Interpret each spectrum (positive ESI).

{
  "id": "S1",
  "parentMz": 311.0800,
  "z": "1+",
  "peakList": {"311.080": [999, "precursor"], "245.103": [189, "C12H13N4O2+ (loss of H2O2S)"], "236.033": 33, "230.079": 35, "218.023": [129, "C6H8N3O4S+ (loss of C6H7N)"], "173.058": 35, "157.081": 31, "157.014": 27, "156.077": [950, "C6H10N3O2+"], "156.011": [750, "C6H6NO2S+"], "155.069": 54, "154.061": [40, "C6H8N3O2+"], "127.050": [31, "C5H7N2O2+"], "108.044": [420, "C6H6NO+"], "92.049": [62, "C6H6N+"], "68.050": 72, "65.039": [19, "C5H5+"]}
}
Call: [M+H]+ of Sulfadimethoxine (C12H14N4O4S); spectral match. COc1cc(NS(=O)(=O)c2ccc(N)cc2)nc(OC)n1 The isomer Sulfadoxine (COc1ncnc(NS(=O)(=O)c2ccc(N)cc2)c1OC) fits about as well. RT = 3.6 min

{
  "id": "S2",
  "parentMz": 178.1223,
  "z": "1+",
  "peakList": {"178.122": [999, "precursor"], "155.974": 187, "131.974": 24, "119.049": [502, "C8H7O+ (loss of C3H9N)"], "102.948": 42, "96.938": 22, "91.054": [135, "C7H7+ (loss of C4H9NO)"], "88.022": 55, "78.085": 23, "67.935": 22, "67.895": 20, "58.065": [236, "C3H8N+"]}
}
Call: The ion is C11H16NO+. Confidence 1.00. RT = 0.3 min.
Possible structures for C11H16NO [M]+ (probability): trimethyl(phenacyl)azanium, C[N+](C)(C)CC(=O)c1ccccc1, p=0.23; (3-formylphenyl)methyl-trimethylazanium, C[N+](C)(C)Cc1cccc(C=O)c1, p=0.18; (2-formylphenyl)methyl-trimethylazanium, C[N+](C)(C)Cc1ccccc1C=O, p=0.17; (4-formylphenyl)methyl-trimethylazanium, C[N+](C)(C)Cc1ccc(C=O)cc1, p=0.04; other, p=0.38

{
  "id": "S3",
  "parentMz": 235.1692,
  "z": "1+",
  "peakList": {"235.169": [999, "precursor"], "179.107": [297, "C11H15O2+ (loss of C4H8)"], "165.023": 42, "103.995": 40, "57.070": [174, "C4H9+"]}
}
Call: C15H23O2+; most likely C15H22O2 as [M+H]+. No structure assigned. Confidence 0.91. RT = 6.3 min.
Possible structures for C15H22O2 [M+H]+ (probability): 3,5-Ditert-butyl-4-hydroxybenzaldehyde, CC(C)(C)c1cc(C=O)cc(C(C)(C)C)c1O, p=0.36; 3,5-Di-tert-butylsalicylaldehyde, CC(C)(C)c1cc(C=O)c(O)c(C(C)(C)C)c1, p=0.07; butan-2-yl 4-tert-butylbenzoate, CCC(C)OC(=O)c1ccc(C(C)(C)C)cc1, p=0.04; other, p=0.53

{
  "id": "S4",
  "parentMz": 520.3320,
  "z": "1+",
  "peakList": {"503.305": [33, "C22H47O12+ (loss of NH3)"], "500.474": 25, "270.338": 25, "221.138": [29, "C10H21O5+ from *CCOCCOCCOCCOCCO"], "204.084": 23, "177.112": [109, "C8H17O4+ from *CCOCCOCCOCCO"], "133.086": [612, "C6H13O3+ from *CCOCCOCCO"], "89.060": [999, "C4H9O2+ from *CCOCCO"], "87.044": [122, "C4H7O2+"]}
}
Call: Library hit: undecaethylene glycol; C22H46O12; [M+NH4]+; OCCOCCOCCOCCOCCOCCOCCOCCOCCOCCOCCO. RT = 2.9 min

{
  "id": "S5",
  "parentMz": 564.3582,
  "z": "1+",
  "peakList": {"416.760": 26, "177.112": [132, "C8H17O4+"], "161.058": 21, "133.086": [501, "C6H13O3+"], "133.056": 22, "131.070": [24, "C6H11O3+"], "89.060": [999, "C4H9O2+"], "87.044": [44, "C4H7O2+"]}
}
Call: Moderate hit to dodecaethylene glycol, OCCOCCOCCOCCOCCOCCOCCOCCOCCOCCOCCOCCO; C24H50O13 as [M+NH4]+. The formula is firmer than the structure. RT = 2.9 min

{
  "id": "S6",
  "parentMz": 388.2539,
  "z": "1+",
  "peakList": {"371.227": [93, "C16H35O9+ (loss of NH3)"], "234.810": 60, "177.112": [114, "C8H17O4+ from *CCOCCOCCOCCO"], "133.086": [610, "C6H13O3+ from *CCOCCOCCO"], "114.151": 51, "104.069": 49, "89.060": [999, "C4H9O2+ from *CCOCCO"], "87.044": [88, "C4H7O2+"]}
}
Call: Octaethylene glycol, OCCOCCOCCOCCOCCOCCOCCOCCO; C16H34O9, [M+NH4]+. No standard was run. Class: Organooxygen compounds. Confidence 0.90. RT = 2.5 min.
Possible structures for C16H34O9 [M+NH4]+ (probability): Octaethylene glycol, OCCOCCOCCOCCOCCOCCOCCOCCO, p=0.90; other, p=0.10

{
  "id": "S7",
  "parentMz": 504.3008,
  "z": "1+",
  "peakList": {"244.117": [68, "C11H18NO5+"], "213.143": 73, "177.112": [87, "C8H17O4+"], "143.901": 71, "133.086": [430, "C6H13O3+"], "89.059": [647, "C4H9O2+"], "79.955": 61, "73.029": [999, "C3H5O2+"], "52.959": 52}
}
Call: C21H46NO12+; most likely C21H42O12 as [M+NH4]+. No structure assigned. Confidence 0.92. RT = 3.1 min

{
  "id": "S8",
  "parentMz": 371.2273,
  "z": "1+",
  "peakList": {"353.416": 34, "183.900": 43, "177.112": [126, "C8H17O4+ from *CCOCCOCCOCCO"], "133.086": [411, "C6H13O3+ from *CCOCCOCCO"], "129.969": 40, "102.985": 34, "89.060": [999, "C4H9O2+ from *CCOCCO"]}
}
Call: Octaethylene glycol, OCCOCCOCCOCCOCCOCCOCCOCCO; C16H34O9, [M+H]+. No standard was run. Confidence 0.91. RT = 2.5 min.
Possible structures for C16H34O9 [M+H]+ (probability): Octaethylene glycol, OCCOCCOCCOCCOCCOCCOCCOCCO, p=0.91; other, p=0.09

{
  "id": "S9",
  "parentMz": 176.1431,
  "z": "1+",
  "peakList": {"176.143": [999, "precursor"], "135.044": 53, "134.096": [242, "C9H12N+ (loss of C3H6)"], "78.113": 43, "65.929": 38, "59.014": 47}
}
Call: The ion is C12H18N+. Confidence 0.97. RT = 6.1 min

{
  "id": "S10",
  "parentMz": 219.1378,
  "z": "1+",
  "peakList": {"219.137": [999, "precursor"], "205.122": [230, "C13H17O2+ (loss of CH2)"], "163.075": [109, "C10H11O2+ (loss of C4H8)"], "154.973": 55, "68.935": 47, "57.070": [57, "C4H9+"]}
}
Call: The ion is C14H19O2+. Confidence 0.98. RT = 5.0 min.
Possible structures (probability): 2-methyl-6-(2-methylpropoxy)-2,3-dihydroinden-1-one, CC(C)COc1ccc2c(c1)C(=O)C(C)C2 as [M+H]+, p=0.06; 7-tert-butyl-3,4-dihydro-2H-1-benzoxepin-5-one, CC(C)(C)c1ccc2c(c1)C(=O)CCCO2 as [M+H]+, p=0.03; 2-methoxy-2,5,7,8-tetramethyl-3,4-dihydrochromen-6-ol, COC1(C)CCc2c(C)c(O)c(C)c(C)c2O1 as [M+H-H2O]+, p=0.03; other, p=0.88

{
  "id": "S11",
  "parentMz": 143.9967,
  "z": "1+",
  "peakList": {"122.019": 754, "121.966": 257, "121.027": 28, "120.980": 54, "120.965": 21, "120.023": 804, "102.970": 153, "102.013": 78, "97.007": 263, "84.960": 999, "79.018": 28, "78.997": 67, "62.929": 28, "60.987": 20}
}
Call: No annotation. RT = 2.4 min

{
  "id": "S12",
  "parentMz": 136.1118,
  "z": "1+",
  "peakList": {"136.112": [999, "precursor"], "121.088": [48, "C8H11N+•"], "109.076": 8, "109.065": 7, "108.089": 41, "107.085": [156, "C8H11+ (loss of CH3N)"], "105.070": [22, "C8H9+ (loss of CH5N)"], "95.060": 6, "91.054": [26, "C7H7+ (loss of C2H7N)"], "70.942": 7}
}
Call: The ion is C9H14N+. Confidence 1.00. RT = 5.5 min

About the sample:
Instrument: Q Exactive
Method: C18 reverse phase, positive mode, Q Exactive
Run type: blank
Dataset: CMI - SEED - Cecum Metabolomics
Tags: rat, cecum, SEED, CMI
